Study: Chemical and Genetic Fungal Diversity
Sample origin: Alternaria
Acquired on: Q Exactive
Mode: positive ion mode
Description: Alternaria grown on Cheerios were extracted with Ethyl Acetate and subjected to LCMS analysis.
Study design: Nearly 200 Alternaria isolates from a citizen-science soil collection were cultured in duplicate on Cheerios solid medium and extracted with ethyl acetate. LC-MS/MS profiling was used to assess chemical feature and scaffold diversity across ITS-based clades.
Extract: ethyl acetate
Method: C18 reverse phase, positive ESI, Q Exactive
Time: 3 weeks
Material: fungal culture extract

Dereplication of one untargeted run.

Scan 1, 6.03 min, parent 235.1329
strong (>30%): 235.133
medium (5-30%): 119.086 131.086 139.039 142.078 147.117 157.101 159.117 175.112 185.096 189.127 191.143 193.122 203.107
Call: The ion is C14H19O3+. Likely class: Pyrans.
Fragment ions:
  119.086 C9H11+
  131.086 C10H11+
  139.039 C7H7O3+ (C7H12 lost)
  142.078 C11H10+•
  157.101 C12H13+ (C2H6O3 lost)
  159.117 C12H15+ (C2H4O3 lost)
  175.112 C12H15O+ (C2H4O2 lost)
  185.096 C13H13O+ (CH6O2 lost)
  189.127 C13H17O+ (CH2O2 lost)
  191.143 C13H19O+ (CO2 lost)
  193.122 C12H17O2+ (C2H2O lost)
  203.107 C13H15O2+ (CH4O lost)
  235.133 precursor

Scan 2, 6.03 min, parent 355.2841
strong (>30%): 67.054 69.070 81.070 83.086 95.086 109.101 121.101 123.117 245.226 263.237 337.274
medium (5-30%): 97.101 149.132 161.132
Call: The ion is C21H39O4+.
Fragment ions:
  67.054 C5H7+
  69.070 C5H9+
  81.070 C6H9+
  83.086 C6H11+
  95.086 C7H11+
  97.101 C7H13+
  109.101 C8H13+
  123.117 C9H15+
  149.132 C11H17+
  161.132 C12H17+
  245.226 C18H29+
  263.237 C18H31O+ (C3H8O3 lost)
  337.274 C21H37O3+ (H2O lost)

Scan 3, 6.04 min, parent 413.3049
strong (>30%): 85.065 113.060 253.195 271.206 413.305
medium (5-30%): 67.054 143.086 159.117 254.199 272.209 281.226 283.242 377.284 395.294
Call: The ion is C27H41O3+.
Fragment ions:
  67.054 C5H7+
  85.065 C5H9O+
  113.060 C6H9O2+
  143.086 C11H11+
  159.117 C12H15+
  253.195 C19H25+
  271.206 C19H27O+
  281.226 C21H29+
  283.242 C21H31+
  377.284 C27H37O+ (2 H2O lost)
  395.294 C27H39O2+ (H2O lost)
  413.305 precursor

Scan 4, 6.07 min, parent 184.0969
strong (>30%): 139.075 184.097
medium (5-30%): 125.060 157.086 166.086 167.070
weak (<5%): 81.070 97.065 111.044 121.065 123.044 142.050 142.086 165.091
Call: The ion is C9H14NO3+.
Fragment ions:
  81.070 C6H9+
  97.065 C6H9O+ (C3H5NO2 lost)
  111.044 C6H7O2+ (C3H7NO lost)
  121.065 C8H9O+ (CH5NO2 lost)
  123.044 C7H7O2+ (C2H7NO lost)
  125.060 C7H9O2+ (C2H5NO lost)
  139.075 C8H11O2+ (CH3NO lost)
  142.050 C6H8NO3+ (C3H6 lost)
  142.086 C7H12NO2+ (C2H2O lost)
  157.086 C8H13O3+ (HCN lost)
  166.086 C9H12NO2+ (H2O lost)
  167.070 C9H11O3+ (NH3 lost)
  184.097 precursor

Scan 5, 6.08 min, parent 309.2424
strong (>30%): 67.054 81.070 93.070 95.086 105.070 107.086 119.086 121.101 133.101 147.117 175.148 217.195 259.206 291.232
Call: The ion is C19H33O3+.
Fragment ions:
  67.054 C5H7+
  81.070 C6H9+
  93.070 C7H9+
  95.086 C7H11+
  105.070 C8H9+
  107.086 C8H11+
  119.086 C9H11+
  175.148 C13H19+
  217.195 C16H25+ (C3H8O3 lost)
  259.206 C18H27O+ (CH6O2 lost)
  291.232 C19H31O2+ (H2O lost)

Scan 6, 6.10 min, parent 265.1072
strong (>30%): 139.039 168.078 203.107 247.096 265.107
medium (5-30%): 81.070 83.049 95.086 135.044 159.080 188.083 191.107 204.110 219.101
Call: The ion is C14H17O5+.
Fragment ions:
  81.070 C6H9+
  83.049 C5H7O+
  95.086 C7H11+
  135.044 C8H7O2+
  139.039 C7H7O3+
  159.080 C11H11O+
  168.078 C9H12O3+•
  191.107 C12H15O2+ (C2H2O3 lost)
  203.107 C13H15O2+ (CH2O3 lost)
  219.101 C13H15O3+ (CH2O2 lost)
  247.096 C14H15O4+ (H2O lost)
  265.107 precursor

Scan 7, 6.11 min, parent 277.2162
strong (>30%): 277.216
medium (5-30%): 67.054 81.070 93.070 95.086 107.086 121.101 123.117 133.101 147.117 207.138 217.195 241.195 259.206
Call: The ion is C18H29O2+. Likely class: Fatty Acyls. Possibly formed in the source.
Fragment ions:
  67.054 C5H7+
  81.070 C6H9+
  93.070 C7H9+
  95.086 C7H11+
  107.086 C8H11+
  123.117 C9H15+
  207.138 C13H19O2+ (C5H10 lost)
  217.195 C16H25+ (C2H4O2 lost)
  241.195 C18H25+ (2 H2O lost)
  259.206 C18H27O+ (H2O lost)
  277.216 precursor

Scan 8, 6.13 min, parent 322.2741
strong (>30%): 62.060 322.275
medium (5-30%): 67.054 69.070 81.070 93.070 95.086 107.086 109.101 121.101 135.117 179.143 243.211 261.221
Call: The ion is C20H36NO2+.
Fragment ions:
  62.060 C2H8NO+
  67.054 C5H7+
  69.070 C5H9+
  81.070 C6H9+
  93.070 C7H9+
  95.086 C7H11+
  107.086 C8H11+
  109.101 C8H13+
  179.143 C12H19O+
  243.211 C18H27+ (C2H9NO2 lost)
  261.221 C18H29O+ (C2H7NO lost)
  322.275 precursor

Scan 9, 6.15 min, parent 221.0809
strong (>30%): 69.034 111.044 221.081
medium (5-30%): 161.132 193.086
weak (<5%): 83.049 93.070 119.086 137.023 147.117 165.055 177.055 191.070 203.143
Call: The ion is C12H13O4+.
Fragment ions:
  69.034 C4H5O+
  83.049 C5H7O+
  93.070 C7H9+
  111.044 C6H7O2+
  119.086 C9H11+
  137.023 C7H5O3+ (C5H8O lost)
  165.055 C9H9O3+ (C3H4O lost)
  177.055 C10H9O3+ (C2H4O lost)
  191.070 C11H11O3+ (CH2O lost)
  193.086 C11H13O3+ (CO lost)
  221.081 precursor

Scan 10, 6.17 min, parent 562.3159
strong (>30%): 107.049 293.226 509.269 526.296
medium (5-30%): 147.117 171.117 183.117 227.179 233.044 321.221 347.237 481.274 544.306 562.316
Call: The ion is C34H44NO6+.
Fragment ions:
  107.049 C7H7O+
  171.117 C13H15+
  183.117 C14H15+
  227.179 C17H23+
  233.044 C12H9O5+
  293.226 C22H29+
  321.221 C23H29O+
  347.237 C25H31O+
  481.274 C33H37O3+ (CH7NO3 lost)
  509.269 C34H37O4+ (2 H2O + NH3 lost)
  526.296 C34H40NO4+ (2 H2O lost)
  544.306 C34H42NO5+ (H2O lost)
  562.316 precursor

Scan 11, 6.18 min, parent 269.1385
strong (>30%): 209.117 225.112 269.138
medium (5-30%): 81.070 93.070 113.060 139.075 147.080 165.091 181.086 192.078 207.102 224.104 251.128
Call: The ion is C14H21O5+.
Fragment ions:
  81.070 C6H9+
  93.070 C7H9+
  113.060 C6H9O2+
  139.075 C8H11O2+
  147.080 C10H11O+
  165.091 C10H13O2+
  181.086 C10H13O3+ (C4H8O2 lost)
  192.078 C11H12O3+•
  207.102 C12H15O3+ (C2H6O2 lost)
  209.117 C12H17O3+ (C2H4O2 lost)
  224.104 C12H16O4+•
  225.112 C12H17O4+ (C2H4O lost)
  251.128 C14H19O4+ (H2O lost)
  269.138 precursor

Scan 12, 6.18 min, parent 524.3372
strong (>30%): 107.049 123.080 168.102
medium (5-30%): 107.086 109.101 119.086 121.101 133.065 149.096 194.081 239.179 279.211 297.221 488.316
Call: The ion is C32H46NO5+.
Fragment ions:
  107.049 C7H7O+
  107.086 C8H11+
  109.101 C8H13+
  119.086 C9H11+
  123.080 C8H11O+
  133.065 C9H9O+
  149.096 C10H13O+
  168.102 C9H14NO2+
  194.081 C10H12NO3+
  239.179 C18H23+
  279.211 C21H27+
  297.221 C21H29O+
  488.316 C32H42NO3+ (2 H2O lost)

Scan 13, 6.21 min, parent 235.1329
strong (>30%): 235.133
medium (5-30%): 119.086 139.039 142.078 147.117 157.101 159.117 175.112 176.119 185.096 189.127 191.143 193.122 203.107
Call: The ion is C14H19O3+. Likely class: Pyrans.
Fragment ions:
  119.086 C9H11+
  139.039 C7H7O3+ (C7H12 lost)
  142.078 C11H10+•
  157.101 C12H13+ (C2H6O3 lost)
  159.117 C12H15+ (C2H4O3 lost)
  175.112 C12H15O+ (C2H4O2 lost)
  176.119 C12H16O+•
  185.096 C13H13O+ (CH6O2 lost)
  189.127 C13H17O+ (CH2O2 lost)
  191.143 C13H19O+ (CO2 lost)
  193.122 C12H17O2+ (C2H2O lost)
  203.107 C13H15O2+ (CH4O lost)
  235.133 precursor

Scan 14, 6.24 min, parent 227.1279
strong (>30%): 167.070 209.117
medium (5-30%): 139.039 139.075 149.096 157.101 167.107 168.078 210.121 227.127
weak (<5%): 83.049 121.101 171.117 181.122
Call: Ion C12H19O4+, likely [M+H]+ of C12H18O4; structure open. Likely class: Pyrans.
Structure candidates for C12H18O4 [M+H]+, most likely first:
  0.31 Scopupyrone, COc1cc(C(C)CC(C)O)oc(=O)c1C
  0.69 none of these
Fragment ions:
  83.049 C5H7O+
  139.039 C7H7O3+ (C5H12O lost)
  139.075 C8H11O2+ (C4H8O2 lost)
  149.096 C10H13O+ (C2H6O3 lost)
  167.070 C9H11O3+ (C3H8O lost)
  167.107 C10H15O2+ (C2H4O2 lost)
  181.122 C11H17O2+ (CH2O2 lost)
  209.117 C12H17O3+ (H2O lost)
  227.127 precursor

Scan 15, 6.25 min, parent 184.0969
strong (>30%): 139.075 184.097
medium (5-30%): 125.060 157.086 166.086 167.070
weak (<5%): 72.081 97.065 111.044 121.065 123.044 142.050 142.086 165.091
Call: The ion is C9H14NO3+.
Fragment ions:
  72.081 C4H10N+
  97.065 C6H9O+ (C3H5NO2 lost)
  111.044 C6H7O2+ (C3H7NO lost)
  121.065 C8H9O+ (CH5NO2 lost)
  123.044 C7H7O2+ (C2H7NO lost)
  125.060 C7H9O2+ (C2H5NO lost)
  139.075 C8H11O2+ (CH3NO lost)
  142.050 C6H8NO3+ (C3H6 lost)
  142.086 C7H12NO2+ (C2H2O lost)
  157.086 C8H13O3+ (HCN lost)
  166.086 C9H12NO2+ (H2O lost)
  167.070 C9H11O3+ (NH3 lost)
  184.097 precursor

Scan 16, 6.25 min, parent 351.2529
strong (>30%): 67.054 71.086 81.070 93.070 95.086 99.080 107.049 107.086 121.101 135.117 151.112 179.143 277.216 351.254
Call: The ion is C21H35O4+.
Fragment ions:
  67.054 C5H7+
  71.086 C5H11+
  81.070 C6H9+
  93.070 C7H9+
  95.086 C7H11+
  99.080 C6H11O+
  107.049 C7H7O+
  107.086 C8H11+
  151.112 C10H15O+
  179.143 C12H19O+
  277.216 C18H29O2+ (C3H6O2 lost)
  351.254 precursor

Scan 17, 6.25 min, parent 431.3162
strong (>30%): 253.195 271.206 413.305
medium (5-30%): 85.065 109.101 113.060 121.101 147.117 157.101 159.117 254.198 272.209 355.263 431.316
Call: The ion is C27H43O4+. Likely class: Steroids and steroid derivatives.
Fragment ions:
  85.065 C5H9O+
  109.101 C8H13+
  113.060 C6H9O2+
  157.101 C12H13+
  159.117 C12H15+
  253.195 C19H25+
  271.206 C19H27O+
  355.263 C24H35O2+ (C3H8O2 lost)
  413.305 C27H41O3+ (H2O lost)
  431.316 precursor

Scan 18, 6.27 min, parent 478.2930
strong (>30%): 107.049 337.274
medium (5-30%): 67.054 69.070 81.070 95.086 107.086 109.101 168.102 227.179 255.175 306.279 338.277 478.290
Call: Level 3: LPE 18:2 | C23H44NO7P | [M+H]+. The chain is known only by its carbons and double bonds.
Fragment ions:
  67.054 C5H7+
  69.070 C5H9+
  81.070 C6H9+
  95.086 C7H11+
  107.049 C7H7O+
  107.086 C8H11+
  109.101 C8H13+
  168.102 C9H14NO2+
  227.179 C17H23+
  255.175 C18H23O+
  306.279 C20H36NO+
  337.274 C21H37O3+
  478.290 precursor

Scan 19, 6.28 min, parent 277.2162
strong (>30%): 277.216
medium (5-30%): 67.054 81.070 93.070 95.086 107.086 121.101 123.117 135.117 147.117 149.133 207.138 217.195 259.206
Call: The ion is C18H29O2+. Likely class: Fatty Acyls.
Fragment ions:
  67.054 C5H7+
  81.070 C6H9+
  93.070 C7H9+
  95.086 C7H11+
  107.086 C8H11+
  123.117 C9H15+
  149.133 C11H17+
  207.138 C13H19O2+ (C5H10 lost)
  217.195 C16H25+ (C2H4O2 lost)
  259.206 C18H27O+ (H2O lost)
  277.216 precursor

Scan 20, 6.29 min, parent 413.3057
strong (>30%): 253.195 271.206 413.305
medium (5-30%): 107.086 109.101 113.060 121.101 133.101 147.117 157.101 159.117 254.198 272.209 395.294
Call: The ion is C27H41O3+.
Fragment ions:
  107.086 C8H11+
  109.101 C8H13+
  113.060 C6H9O2+
  157.101 C12H13+
  159.117 C12H15+
  253.195 C19H25+
  271.206 C19H27O+
  395.294 C27H39O2+ (H2O lost)
  413.305 precursor
